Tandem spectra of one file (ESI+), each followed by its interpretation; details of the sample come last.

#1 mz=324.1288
strong (>30%): 97.0288 [C5H5O2+] 144.0656 [C6H10NO3+] 162.0761 [C6H12NO4+] 186.0760 [C8H12NO4+] 288.1075 [C12H18NO7+ loss of 2 H2O] 306.1182 [C12H20NO8+ loss of H2O] 324.1288 [C12H22NO9+ precursor]
medium (5-30%): 69.0341 [C4H5O+] 81.0341 [C5H5O+] 84.0449 [C4H6NO+] 85.0289 [C4H5O2+] 96.0448 [C5H6NO+] 98.0605 [C5H8NO+] 99.0444 [C5H7O2+] 110.0603 [C6H8NO+] 122.0602 [C7H8NO+] 126.0551 [C6H8NO2+] 127.0391 [C6H7O3+] 156.0654 [C7H10NO3+] 168.0658 [C8H10NO3+] 174.0761 [C7H12NO4+] 198.0763 [C9H12NO4+] 204.0868 [C8H14NO5+] 216.0868 [C9H14NO5+] 228.0864 [C10H14NO5+ loss of C2H8O4] 240.0854 246.0975 [C10H16NO6+ loss of C2H6O3] 270.0966
Result: The ion is C12H22NO9+. (p = 0.99). Observed at 20 s.

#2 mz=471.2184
strong (>30%): 81.0341 [C5H5O+] 84.0814 [C5H10N+] 128.0707 [C6H10NO2+] 164.1069 [C10H14NO+] 194.1179 [C11H16NO2+] 212.1281 [C11H18NO3+] 225.1236 [C11H17N2O3+] 228.1231 [C11H18NO4+] 230.1390 [C11H20NO4+] 246.1335 [C11H20NO5+]
medium (5-30%): 98.0971 [C6H12N+] 111.0443 [C6H7O2+] 130.0865 [C6H12NO2+] 162.0763 [C6H12NO4+] 200.1282 [C10H18NO3+] 256.1173 272.1139 273.1444 [C12H21N2O5+] 274.1273 290.1233 [C12H20NO7+] 307.1646 355.1850 369.1686 387.1769 [C17H27N2O8+ loss of CH8O4] 417.1850 435.1994 [C18H31N2O10+ loss of 2 H2O] 453.2115 471.2186 [C18H35N2O12+ precursor]
Result: Likely formula C18H34N2O12 ([M+H]+, ion C18H35N2O12+). (p = 0.94). Observed at 20 s.
Candidates for C18H34N2O12 [M+H]+, with the chance of each: O=C(O)C(CCCCNCC(=O)C(O)C(O)C(O)CO)NCC(=O)C(O)C(O)C(O)CO: 44%; NC(CCCCNCC(=O)C(O)C(OC1OC(CO)C(O)C(O)C1O)C(O)CO)C(=O)O: 11%; NC(CCCCNCC1(O)OCC(O)C(OC2OC(CO)C(O)C(O)C2O)C1O)C(=O)O: 7%; something else: 38%

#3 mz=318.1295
strong (>30%): 70.0657 [C4H8N+] 95.0608 [C5H7N2+] 158.0924 [C6H12N3O2+] 190.0976 [C10H12N3O+] 238.1189 [C11H16N3O3+ loss of CH4O4] 318.1277 [C12H20N3O7+ precursor]
medium (5-30%): 69.0338 [C4H5O+] 72.0813 [C4H10N+] 81.0341 [C5H5O+] 84.0448 [C4H6NO+] 84.0813 [C5H10N+] 85.0288 [C4H5O2+] 86.0970 [C5H12N+] 97.0284 [C5H5O2+] 108.0557 [C5H6N3+] 110.0715 [C5H8N3+] 111.0553 [C5H7N2O+] 112.0869 [C5H10N3+] 124.0867 [C6H10N3+] 129.1019 [C6H13N2O+] 132.1015 [C6H14NO2+] 143.1178 [C7H15N2O+] 154.0980 [C7H12N3O+] 156.0768 [C6H10N3O2+] 194.0922 [C9H12N3O2+] 220.1073 256.1286 282.1084 [C12H16N3O5+ loss of 2 H2O]
Result: Likely formula C12H19N3O7 ([M+H]+, ion C12H20N3O7+). (p = 0.88). Observed at 21 s.
Candidates for C12H19N3O7 [M+H]+, with the chance of each: <small>D</small>-Fructose-<small>L</small>-histidine, O=C(O)C(Cc1cnc[nH]1)NCC(=O)C(O)C(O)C(O)CO: 15%; N-(1-Deoxy-1-fructosyl)histidine, O=C(O)C(Cc1c[nH]cn1)NCC1(O)OC(CO)C(O)C1O: 6%; NC(Cc1cnc[nH]1)C(=O)C(=O)C(O)C(O)C(O)C(O)CO: 3%; something else: 76%

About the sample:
Listed for the study as a whole: Botrytis cinerea, Bacillus subtilis
Mass spectrometer: Q Exactive HF
Preparation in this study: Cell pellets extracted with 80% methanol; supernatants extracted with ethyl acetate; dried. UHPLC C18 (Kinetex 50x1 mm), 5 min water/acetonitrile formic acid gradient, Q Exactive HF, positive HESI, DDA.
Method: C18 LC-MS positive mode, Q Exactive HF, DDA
Data set: Botrytis-Bacillus - Interaction
